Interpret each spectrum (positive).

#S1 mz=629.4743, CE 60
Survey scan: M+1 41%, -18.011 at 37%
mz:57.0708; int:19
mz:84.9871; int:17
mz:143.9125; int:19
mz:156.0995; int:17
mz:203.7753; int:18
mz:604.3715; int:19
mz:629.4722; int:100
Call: Unassigned. It comes off at 12.1 min.

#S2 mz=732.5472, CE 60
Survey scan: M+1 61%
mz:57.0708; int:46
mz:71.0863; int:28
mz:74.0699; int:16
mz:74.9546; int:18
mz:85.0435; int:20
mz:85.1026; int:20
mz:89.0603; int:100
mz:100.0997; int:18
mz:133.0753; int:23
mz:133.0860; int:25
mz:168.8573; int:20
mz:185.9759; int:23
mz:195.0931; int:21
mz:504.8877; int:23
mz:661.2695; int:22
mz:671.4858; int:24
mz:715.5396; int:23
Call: Composition C36H78NO13+; not identified further. It comes off at 12.1 min.
Peaks: 133.0860 C6H13O3+ | 89.0603 C4H9O2+ | 85.1026 C6H13+ | 71.0863 C5H11+ | 57.0708 C4H9+

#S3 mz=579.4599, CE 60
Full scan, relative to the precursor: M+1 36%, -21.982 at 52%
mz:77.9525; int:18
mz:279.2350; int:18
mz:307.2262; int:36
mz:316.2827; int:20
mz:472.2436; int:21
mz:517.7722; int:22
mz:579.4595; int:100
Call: Not annotated. It comes off at 12.2 min.

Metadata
Organism: Rattus norvegicus
MS platform: Thermo Q Exactive Orbitrap
Health: healthy control
Treatment: normal saline (control)
Material: feces
Run details: duration: 2 weeks; concentration: 0.90%
Dataset: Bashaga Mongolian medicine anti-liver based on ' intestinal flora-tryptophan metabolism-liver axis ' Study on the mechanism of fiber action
